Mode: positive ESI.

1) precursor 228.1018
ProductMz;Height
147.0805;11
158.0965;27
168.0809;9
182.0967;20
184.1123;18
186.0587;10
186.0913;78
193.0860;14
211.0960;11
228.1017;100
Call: Ion formula C14H14NO2+; adduct and structure open. Retention 5.0 min.
Peak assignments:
  147.0805 C10H11O+ (C4H3NO lost)
  158.0965 C11H12N+ (C3H2O2 lost)
  168.0809 C12H10N+ (C2H4O2 lost)
  182.0967 C13H12N+ (CH2O2 lost)
  184.1123 C13H14N+ (CO2 lost)
  186.0913 C12H12NO+ (C2H2O lost)
  228.1017 C14H14NO2+ precursor

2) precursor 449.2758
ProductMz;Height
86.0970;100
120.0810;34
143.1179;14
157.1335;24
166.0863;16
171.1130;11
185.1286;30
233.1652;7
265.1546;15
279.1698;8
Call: Likely formula C23H36N4O5 ([M+H]+, ion C23H37N4O5+). Retention 5.0 min.
Peak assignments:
  86.0970 C5H12N+
  120.0810 C8H10N+
  143.1179 C7H15N2O+
  157.1335 C8H17N2O+
  166.0863 C9H12NO2+
  171.1130 C8H15N2O2+
  185.1286 C9H17N2O2+
  233.1652 C14H21N2O+
  265.1546 C14H21N2O3+
  279.1698 C15H23N2O3+

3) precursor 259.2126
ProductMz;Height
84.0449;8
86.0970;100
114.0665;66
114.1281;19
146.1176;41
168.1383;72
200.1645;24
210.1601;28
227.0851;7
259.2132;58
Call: Likely formula C12H26N4O2 ([M+H]+, ion C12H27N4O2+). Retention 5.1 min.
Peak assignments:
  84.0449 C4H6NO+
  86.0970 C5H12N+
  114.0665 C4H8N3O+
  114.1281 C7H16N+
  146.1176 C7H16NO2+
  168.1383 C10H18NO+ (C2H9N3O lost)
  200.1645 C11H22NO2+ (CH5N3 lost)
  210.1601 C11H20N3O+ (CH7NO lost)
  259.2132 C12H27N4O2+ precursor

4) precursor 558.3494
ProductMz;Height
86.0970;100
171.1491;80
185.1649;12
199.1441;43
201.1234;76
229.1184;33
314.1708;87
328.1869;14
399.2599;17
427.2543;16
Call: Likely formula C26H47N5O8 ([M+H]+, ion C26H48N5O8+). Retention 5.1 min.
Peak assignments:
  86.0970 C5H12N+
  171.1491 C9H19N2O+
  185.1649 C10H21N2O+
  199.1441 C10H19N2O2+
  201.1234 C9H17N2O3+
  229.1184 C10H17N2O4+
  314.1708 C14H24N3O5+
  328.1869 C15H26N3O5+
  399.2599 C19H35N4O5+
  427.2543 C20H35N4O6+

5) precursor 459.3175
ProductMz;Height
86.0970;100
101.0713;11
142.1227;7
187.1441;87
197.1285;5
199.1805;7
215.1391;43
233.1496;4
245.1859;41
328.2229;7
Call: Likely formula C22H42N4O6 ([M+H]+, ion C22H43N4O6+). Retention 5.2 min.
Peak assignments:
  86.0970 C5H12N+
  101.0713 C4H9N2O+
  142.1227 C8H16NO+
  187.1441 C9H19N2O2+
  197.1285 C10H17N2O2+
  199.1805 C11H23N2O+
  215.1391 C10H19N2O3+
  233.1496 C10H21N2O4+
  245.1859 C12H25N2O3+
  328.2229 C16H30N3O4+

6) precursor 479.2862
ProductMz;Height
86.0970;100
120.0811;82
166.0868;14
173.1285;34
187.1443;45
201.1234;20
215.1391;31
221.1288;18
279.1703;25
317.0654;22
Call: Likely formula C24H38N4O6 ([M+H]+, ion C24H39N4O6+). Retention 5.2 min.
Peak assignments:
  86.0970 C5H12N+
  120.0811 C8H10N+
  166.0868 C9H12NO2+
  173.1285 C8H17N2O2+
  187.1443 C9H19N2O2+
  201.1234 C9H17N2O3+
  215.1391 C10H19N2O3+
  221.1288 C12H17N2O2+
  279.1703 C15H23N2O3+

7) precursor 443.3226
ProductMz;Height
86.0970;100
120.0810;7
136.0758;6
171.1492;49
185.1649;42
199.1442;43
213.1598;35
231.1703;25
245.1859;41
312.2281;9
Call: Likely formula C22H42N4O5 ([M+H]+, ion C22H43N4O5+). Retention 5.2 min.
Peak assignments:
  86.0970 C5H12N+
  120.0810 C8H10N+
  136.0758 C8H10NO+
  171.1492 C9H19N2O+
  185.1649 C10H21N2O+
  199.1442 C10H19N2O2+
  213.1598 C11H21N2O2+
  231.1703 C11H23N2O3+
  245.1859 C12H25N2O3+
  312.2281 C16H30N3O3+

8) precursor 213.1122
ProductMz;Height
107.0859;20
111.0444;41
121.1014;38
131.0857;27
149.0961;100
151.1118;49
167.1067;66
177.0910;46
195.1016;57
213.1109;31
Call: Ion formula C11H17O4+; adduct and structure open. Retention 5.2 min.
Peak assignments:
  107.0859 C8H11+
  111.0444 C6H7O2+
  149.0961 C10H13O+ (CH2O2 + H2O lost)
  151.1118 C10H15O+ (CH2O3 lost)
  167.1067 C10H15O2+ (CH2O2 lost)
  177.0910 C11H13O2+ (2 H2O lost)
  195.1016 C11H15O3+ (H2O lost)
  213.1109 C11H17O4+ precursor

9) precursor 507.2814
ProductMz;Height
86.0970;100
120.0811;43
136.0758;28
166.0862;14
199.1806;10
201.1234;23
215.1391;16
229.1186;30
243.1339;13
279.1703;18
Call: Likely formula C25H38N4O7 ([M+H]+, ion C25H39N4O7+). Retention 5.2 min.
Peak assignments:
  86.0970 C5H12N+
  120.0811 C8H10N+
  136.0758 C8H10NO+
  166.0862 C9H12NO2+
  199.1806 C11H23N2O+
  201.1234 C9H17N2O3+
  215.1391 C10H19N2O3+
  229.1186 C10H17N2O4+
  243.1339 C11H19N2O4+
  279.1703 C15H23N2O3+

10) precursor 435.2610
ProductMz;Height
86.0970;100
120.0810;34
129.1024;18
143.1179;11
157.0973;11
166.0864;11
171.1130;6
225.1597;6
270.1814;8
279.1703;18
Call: Likely formula C22H34N4O5 ([M+H]+, ion C22H35N4O5+). Retention 5.2 min.
Peak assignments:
  86.0970 C5H12N+
  120.0810 C8H10N+
  129.1024 C6H13N2O+
  143.1179 C7H15N2O+
  157.0973 C7H13N2O2+
  166.0864 C9H12NO2+
  171.1130 C8H15N2O2+
  225.1597 C12H21N2O2+
  270.1814 C13H24N3O3+
  279.1703 C15H23N2O3+
Candidates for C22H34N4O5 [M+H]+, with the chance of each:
  0.14 CC(C)CC(NC(=O)CNC(=O)C(N)C(C)C)C(=O)NC(Cc1ccccc1)C(=O)O (in silico)
  0.86 other

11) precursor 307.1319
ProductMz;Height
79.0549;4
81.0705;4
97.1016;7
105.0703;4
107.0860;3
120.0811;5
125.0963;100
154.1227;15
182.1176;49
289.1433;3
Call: Likely formula C12H22N2O5S ([M+H]+, ion C12H23N2O5S+). Retention 5.3 min.
Peak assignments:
  81.0705 C6H9+
  97.1016 C7H13+
  120.0811 C8H10N+
  125.0963 C8H13O+
  154.1227 C9H16NO+
  182.1176 C10H16NO2+
Candidates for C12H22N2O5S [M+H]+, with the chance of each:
  0.18 CCCCCC=CC(=O)NCC(=O)NCCS(=O)(=O)O (in silico)
  0.82 other

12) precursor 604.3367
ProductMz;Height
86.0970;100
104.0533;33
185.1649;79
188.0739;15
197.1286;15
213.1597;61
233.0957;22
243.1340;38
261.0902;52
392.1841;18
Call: Likely formula C27H49N5O8S ([M+H]+, ion C27H50N5O8S+). Class: Carboxylic acids and derivatives. Retention 5.3 min.
Peak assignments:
  86.0970 C5H12N+
  104.0533 C4H10NS+
  185.1649 C10H21N2O+
  188.0739 C8H14NO2S+
  197.1286 C10H17N2O2+
  213.1597 C11H21N2O2+
  243.1340 C11H19N2O4+
  261.0902 C10H17N2O4S+
  392.1841 C16H30N3O6S+

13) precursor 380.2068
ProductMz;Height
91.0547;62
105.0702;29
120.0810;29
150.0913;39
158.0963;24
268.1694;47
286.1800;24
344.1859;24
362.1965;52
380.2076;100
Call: Likely formula C20H29NO6 ([M+H]+, ion C20H30NO6+). Retention 5.3 min.
Peak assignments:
  91.0547 C7H7+
  105.0702 C8H9+
  120.0810 C8H10N+
  150.0913 C9H12NO+
  158.0963 C11H12N+
  268.1694 C18H22NO+
  286.1800 C18H24NO2+ (C2H6O4 lost)
  344.1859 C20H26NO4+ (2 H2O lost)
  362.1965 C20H28NO5+ (H2O lost)
  380.2076 C20H30NO6+ precursor

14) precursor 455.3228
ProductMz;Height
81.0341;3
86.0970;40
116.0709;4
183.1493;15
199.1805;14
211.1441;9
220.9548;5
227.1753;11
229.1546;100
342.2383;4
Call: Likely formula C23H42N4O5 ([M+H]+, ion C23H43N4O5+). Class: Polypeptides. Retention 5.3 min.
Peak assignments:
  86.0970 C5H12N+
  183.1493 C10H19N2O+
  199.1805 C11H23N2O+
  211.1441 C11H19N2O2+
  227.1753 C12H23N2O2+
  229.1546 C11H21N2O3+
  342.2383 C17H32N3O4+

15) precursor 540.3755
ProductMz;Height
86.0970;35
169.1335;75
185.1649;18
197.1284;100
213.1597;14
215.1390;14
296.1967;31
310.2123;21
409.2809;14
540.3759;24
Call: Likely formula C27H49N5O6 ([M+H]+, ion C27H50N5O6+). Retention 5.3 min.
Peak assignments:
  86.0970 C5H12N+
  169.1335 C9H17N2O+
  185.1649 C10H21N2O+
  197.1284 C10H17N2O2+
  213.1597 C11H21N2O2+
  215.1390 C10H19N2O3+
  296.1967 C15H26N3O3+
  310.2123 C16H28N3O3+
  409.2809 C21H37N4O4+
  540.3759 C27H50N5O6+ precursor

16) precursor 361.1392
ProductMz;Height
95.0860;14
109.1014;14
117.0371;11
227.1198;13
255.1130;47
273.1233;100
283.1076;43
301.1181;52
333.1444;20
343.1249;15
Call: Likely formula C18H20N2O6 ([M+H]+, ion C18H21N2O6+). Retention 5.3 min.
Peak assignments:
  95.0860 C7H11+
  109.1014 C8H13+
  255.1130 C15H15N2O2+
  273.1233 C15H17N2O3+ (C3H4O3 lost)
  283.1076 C16H15N2O3+ (C2H6O3 lost)
  301.1181 C16H17N2O4+ (C2H4O2 lost)
  333.1444 C17H21N2O5+ (CO lost)
Candidates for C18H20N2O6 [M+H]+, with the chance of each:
  0.09 CC1=C(CCC(=O)O)C(=Cc2[nH]c(C=O)c(C)c2CCC(=O)O)NC1=O (in silico)
  0.03 Cc1c(-c2[nH]c(C=O)c(CCC(=O)O)c2C)[nH]c(C=O)c1CCC(=O)O (in silico)
  0.03 Cc1c(C=O)[nH]c(-c2[nH]c(C=O)c(C)c2CCC(=O)O)c1CCC(=O)O (in silico)
  0.85 other

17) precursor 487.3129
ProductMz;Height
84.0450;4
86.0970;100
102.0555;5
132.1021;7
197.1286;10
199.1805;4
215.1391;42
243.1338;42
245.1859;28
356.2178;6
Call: Likely formula C23H42N4O7 ([M+H]+, ion C23H43N4O7+). Retention 5.4 min.
Peak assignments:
  84.0450 C4H6NO+
  86.0970 C5H12N+
  102.0555 C4H8NO2+
  132.1021 C6H14NO2+
  197.1286 C10H17N2O2+
  215.1391 C10H19N2O3+
  243.1338 C11H19N2O4+
  245.1859 C12H25N2O3+
  356.2178 C17H30N3O5+

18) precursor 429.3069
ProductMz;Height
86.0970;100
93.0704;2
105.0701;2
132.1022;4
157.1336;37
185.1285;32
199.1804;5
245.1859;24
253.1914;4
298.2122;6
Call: Likely formula C21H40N4O5 ([M+H]+, ion C21H41N4O5+). Retention 5.4 min.
Peak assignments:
  86.0970 C5H12N+
  157.1336 C8H17N2O+
  185.1285 C9H17N2O2+
  199.1804 C11H23N2O+
  245.1859 C12H25N2O3+
  298.2122 C15H28N3O3+

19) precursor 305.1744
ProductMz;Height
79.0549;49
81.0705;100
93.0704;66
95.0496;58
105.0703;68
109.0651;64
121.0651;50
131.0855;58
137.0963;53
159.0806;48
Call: Ion formula C18H25O4+; adduct and structure open. Retention 5.4 min.
Peak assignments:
  79.0549 C6H7+
  81.0705 C6H9+
  93.0704 C7H9+
  95.0496 C6H7O+
  105.0703 C8H9+
  109.0651 C7H9O+
  121.0651 C8H9O+
  137.0963 C9H13O+
  159.0806 C11H11O+

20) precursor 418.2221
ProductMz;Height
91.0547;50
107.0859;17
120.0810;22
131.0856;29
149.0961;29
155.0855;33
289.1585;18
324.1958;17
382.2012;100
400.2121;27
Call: Ion formula C23H32NO6+; adduct and structure open. Retention 5.4 min.
Peak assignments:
  91.0547 C7H7+
  107.0859 C8H11+
  120.0810 C8H10N+
  149.0961 C10H13O+
  155.0855 C12H11+
  289.1585 C21H21O+
  324.1958 C21H26NO2+ (C2H6O4 lost)
  382.2012 C23H28NO4+ (2 H2O lost)
  400.2121 C23H30NO5+ (H2O lost)

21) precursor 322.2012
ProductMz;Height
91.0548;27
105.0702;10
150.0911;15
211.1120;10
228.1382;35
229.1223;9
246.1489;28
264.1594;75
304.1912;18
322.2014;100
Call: Likely formula C18H27NO4 ([M+H]+, ion C18H28NO4+). Retention 5.4 min.
Peak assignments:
  91.0548 C7H7+
  105.0702 C8H9+
  150.0911 C9H12NO+
  211.1120 C15H15O+
  228.1382 C15H18NO+ (C3H10O3 lost)
  229.1223 C15H17O2+ (C3H11NO2 lost)
  246.1489 C15H20NO2+ (C3H8O2 lost)
  264.1594 C15H22NO3+ (C3H6O lost)
  304.1912 C18H26NO3+ (H2O lost)
  322.2014 C18H28NO4+ precursor

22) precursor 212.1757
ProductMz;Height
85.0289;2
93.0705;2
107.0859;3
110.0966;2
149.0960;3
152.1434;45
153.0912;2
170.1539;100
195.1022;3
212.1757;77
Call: Likely formula C11H21N3O ([M+H]+, ion C11H22N3O+). Retention 5.4 min.
Peak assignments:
  152.1434 C10H18N+ (CH4N2O lost)
  170.1539 C10H20NO+ (CH2N2 lost)
  212.1757 C11H22N3O+ precursor

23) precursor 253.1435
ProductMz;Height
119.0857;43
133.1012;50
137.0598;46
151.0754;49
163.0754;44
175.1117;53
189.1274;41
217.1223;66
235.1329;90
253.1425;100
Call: Ion formula C14H21O4+; adduct and structure open. Retention 5.4 min.
Peak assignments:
  119.0857 C9H11+
  137.0598 C8H9O2+
  151.0754 C9H11O2+
  163.0754 C10H11O2+ (C4H10O2 lost)
  175.1117 C12H15O+ (C2H6O3 lost)
  189.1274 C13H17O+ (CH2O2 + H2O lost)
  217.1223 C14H17O2+ (2 H2O lost)
  235.1329 C14H19O3+ (H2O lost)
  253.1425 C14H21O4+ precursor

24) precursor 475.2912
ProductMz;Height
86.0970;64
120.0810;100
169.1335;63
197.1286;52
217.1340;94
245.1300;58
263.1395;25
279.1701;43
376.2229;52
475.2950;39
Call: Likely formula C25H38N4O5 ([M+H]+, ion C25H39N4O5+). Retention 5.5 min.
Peak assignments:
  86.0970 C5H12N+
  120.0810 C8H10N+
  169.1335 C9H17N2O+
  197.1286 C10H17N2O2+
  217.1340 C13H17N2O+
  263.1395 C14H19N2O3+
  279.1701 C15H23N2O3+
  376.2229 C20H30N3O4+ (C5H9NO lost)
  475.2950 C25H39N4O5+ precursor

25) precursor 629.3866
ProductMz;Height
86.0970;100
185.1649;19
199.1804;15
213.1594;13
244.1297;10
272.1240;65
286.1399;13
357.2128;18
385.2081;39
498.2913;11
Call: Likely formula C29H52N6O9 ([M+H]+, ion C29H53N6O9+). Class: Carboxylic acids and derivatives. Retention 5.5 min.
Peak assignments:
  86.0970 C5H12N+
  185.1649 C10H21N2O+
  199.1804 C11H23N2O+
  213.1594 C11H21N2O2+
  244.1297 C10H18N3O4+
  272.1240 C11H18N3O5+
  286.1399 C12H20N3O5+
  385.2081 C17H29N4O6+
  498.2913 C23H40N5O7+

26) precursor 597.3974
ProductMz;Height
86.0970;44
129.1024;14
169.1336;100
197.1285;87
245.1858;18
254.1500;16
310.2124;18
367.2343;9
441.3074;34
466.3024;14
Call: Likely formula C29H52N6O7 ([M+H]+, ion C29H53N6O7+). Retention 5.5 min.
Peak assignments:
  86.0970 C5H12N+
  129.1024 C6H13N2O+
  169.1336 C9H17N2O+
  197.1285 C10H17N2O2+
  245.1858 C12H25N2O3+
  254.1500 C12H20N3O3+
  310.2124 C16H28N3O3+
  367.2343 C18H31N4O4+
  441.3074 C22H41N4O5+
  466.3024 C23H40N5O5+

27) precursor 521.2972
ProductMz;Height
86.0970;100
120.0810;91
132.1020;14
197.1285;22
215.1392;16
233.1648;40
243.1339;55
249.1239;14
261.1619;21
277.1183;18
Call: Likely formula C26H40N4O7 ([M+H]+, ion C26H41N4O7+). Retention 5.5 min.
Peak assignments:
  86.0970 C5H12N+
  120.0810 C8H10N+
  132.1020 C6H14NO2+
  197.1285 C10H17N2O2+
  215.1392 C10H19N2O3+
  233.1648 C14H21N2O+
  243.1339 C11H19N2O4+
  249.1239 C13H17N2O3+
  277.1183 C14H17N2O4+

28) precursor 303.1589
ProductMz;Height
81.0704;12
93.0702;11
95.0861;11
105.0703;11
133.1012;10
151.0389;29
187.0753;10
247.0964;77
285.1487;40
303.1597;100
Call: Ion formula C18H23O4+; adduct and structure open. Retention 5.5 min.
Peak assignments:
  81.0704 C6H9+
  93.0702 C7H9+
  95.0861 C7H11+
  105.0703 C8H9+
  151.0389 C8H7O3+
  187.0753 C12H11O2+
  247.0964 C14H15O4+ (C4H8 lost)
  285.1487 C18H21O3+ (H2O lost)
  303.1597 C18H23O4+ precursor

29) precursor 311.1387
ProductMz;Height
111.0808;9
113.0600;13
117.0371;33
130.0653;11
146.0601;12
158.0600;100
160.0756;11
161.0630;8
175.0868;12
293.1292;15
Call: Likely formula C18H18N2O3 ([M+H]+, ion C18H19N2O3+). Retention 5.5 min.
Peak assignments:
  111.0808 C7H11O+
  113.0600 C6H9O2+
  130.0653 C9H8N+
  146.0601 C9H8NO+
  158.0600 C10H8NO+
  160.0756 C10H10NO+
  175.0868 C10H11N2O+
  293.1292 C18H17N2O2+ (H2O lost)
Candidates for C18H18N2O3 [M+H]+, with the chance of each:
  0.14 O=C(Cc1ccccc1)NCCC1(O)C(=O)Nc2ccccc21 (in silico)
  0.86 other

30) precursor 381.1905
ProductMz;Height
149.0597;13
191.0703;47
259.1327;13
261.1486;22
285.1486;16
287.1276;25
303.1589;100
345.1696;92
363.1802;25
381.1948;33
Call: Likely formula C20H28O7 ([M+H]+, ion C20H29O7+). Retention 5.6 min.
Peak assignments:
  149.0597 C9H9O2+
  191.0703 C11H11O3+
  259.1327 C16H19O3+
  261.1486 C16H21O3+
  285.1486 C18H21O3+ (C2H8O4 lost)
  287.1276 C17H19O4+ (C3H10O3 lost)
  303.1589 C18H23O4+ (C2H6O3 lost)
  345.1696 C20H25O5+ (2 H2O lost)
  363.1802 C20H27O6+ (H2O lost)
  381.1948 C20H29O7+ precursor

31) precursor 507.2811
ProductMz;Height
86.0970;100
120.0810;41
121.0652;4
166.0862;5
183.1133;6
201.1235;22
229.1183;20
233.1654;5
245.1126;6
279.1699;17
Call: Likely formula C25H38N4O7 ([M+H]+, ion C25H39N4O7+). Retention 5.6 min.
Peak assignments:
  86.0970 C5H12N+
  120.0810 C8H10N+
  166.0862 C9H12NO2+
  183.1133 C9H15N2O2+
  201.1235 C9H17N2O3+
  229.1183 C10H17N2O4+
  233.1654 C14H21N2O+
  245.1126 C10H17N2O5+
  279.1699 C15H23N2O3+

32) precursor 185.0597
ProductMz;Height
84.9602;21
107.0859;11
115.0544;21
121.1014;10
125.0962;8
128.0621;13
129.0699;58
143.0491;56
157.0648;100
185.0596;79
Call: Ion formula C12H9O2+; adduct and structure open. Retention 5.6 min.
Peak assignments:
  115.0544 C9H7+ (C3H2O2 lost)
  128.0621 C10H8+•
  129.0699 C10H9+ (C2O2 lost)
  143.0491 C10H7O+ (C2H2O lost)
  157.0648 C11H9O+ (CO lost)
  185.0596 C12H9O2+ precursor

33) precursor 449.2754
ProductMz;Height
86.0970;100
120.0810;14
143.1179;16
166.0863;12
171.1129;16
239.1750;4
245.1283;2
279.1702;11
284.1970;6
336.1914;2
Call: Likely formula C23H36N4O5 ([M+H]+, ion C23H37N4O5+). Class: Polypeptides. Retention 5.6 min.
Peak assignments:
  86.0970 C5H12N+
  120.0810 C8H10N+
  143.1179 C7H15N2O+
  166.0863 C9H12NO2+
  171.1129 C8H15N2O2+
  279.1702 C15H23N2O3+
  284.1970 C14H26N3O3+

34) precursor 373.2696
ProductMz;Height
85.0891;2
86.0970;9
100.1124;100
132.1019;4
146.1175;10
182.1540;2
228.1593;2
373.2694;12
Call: Likely formula C19H36N2O5 ([M+H]+, ion C19H37N2O5+). Retention 5.6 min.
Peak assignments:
  86.0970 C5H12N+
  100.1124 C6H14N+
  132.1019 C6H14NO2+
  146.1175 C7H16NO2+
  373.2694 C19H37N2O5+ precursor

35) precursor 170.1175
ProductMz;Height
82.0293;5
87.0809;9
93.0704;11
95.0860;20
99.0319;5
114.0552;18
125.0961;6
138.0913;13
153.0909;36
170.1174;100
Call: Likely formula C9H15NO2 ([M+H]+, ion C9H16NO2+). Retention 5.6 min.
Peak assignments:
  82.0293 C4H4NO+ (C5H12O lost)
  87.0809 C5H11O+ (C4H5NO lost)
  93.0704 C7H9+ (C2H7NO2 lost)
  95.0860 C7H11+ (C2H5NO2 lost)
  114.0552 C5H8NO2+ (C4H8 lost)
  125.0961 C8H13O+ (CH3NO lost)
  138.0913 C8H12NO+ (CH4O lost)
  153.0909 C9H13O2+ (NH3 lost)
  170.1174 C9H16NO2+ precursor

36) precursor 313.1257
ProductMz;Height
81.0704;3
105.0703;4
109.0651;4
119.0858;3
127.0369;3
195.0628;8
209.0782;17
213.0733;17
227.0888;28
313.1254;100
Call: Likely formula C13H22O7 ([M+Na]+, ion C13H22NaO7+). Retention 5.6 min.
Peak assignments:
  81.0704 C6H9+
  105.0703 C8H9+
  109.0651 C7H9O+
  119.0858 C9H11+
  127.0369 C4H8NaO3+
  195.0628 C8H12NaO4+
  209.0782 C9H14NaO4+
  213.0733 C8H14NaO5+
  227.0888 C9H16NaO5+ (C4H6O2 lost)
  313.1254 C13H22NaO7+ precursor

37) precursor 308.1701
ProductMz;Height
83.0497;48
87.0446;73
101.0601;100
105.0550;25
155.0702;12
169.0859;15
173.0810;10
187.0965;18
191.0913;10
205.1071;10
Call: Likely formula C13H22O7 ([M+NH4]+, ion C13H26NO7+). Retention 5.6 min.
Peak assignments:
  83.0497 C5H7O+
  87.0446 C4H7O2+
  101.0601 C5H9O2+
  105.0550 C4H9O3+
  155.0702 C8H11O3+
  169.0859 C9H13O3+
  173.0810 C8H13O4+
  187.0965 C9H15O4+
  191.0913 C8H15O5+
  205.1071 C9H17O5+
Candidates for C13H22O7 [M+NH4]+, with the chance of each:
  0.13 COC(=O)CC(C)OC(=O)CC(C)OC(=O)CC(C)O
  0.04 3-[3-(4-hydroxybutanoyloxy)pentanoyloxy]butanoic acid, CCC(CC(=O)OC(C)CC(=O)O)OC(=O)CCCO
  0.83 other

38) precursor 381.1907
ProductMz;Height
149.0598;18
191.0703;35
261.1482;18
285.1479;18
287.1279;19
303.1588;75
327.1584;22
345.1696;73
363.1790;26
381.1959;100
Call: No annotation. Retention 5.7 min.

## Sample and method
Source given for the study: environmental samples
MS platform: Q Exactive
Preparation in this study: Seawater organic matter extracted (PPL solid phase extraction); LC-MS/MS on Q Exactive, positive mode, DDA versus IODA acquisition.
Method: IODA acquisition, positive mode
Material: seawater dissolved organic matter
Study: IODA Seawater Metabolomics from California Redtide 2020
MassIVE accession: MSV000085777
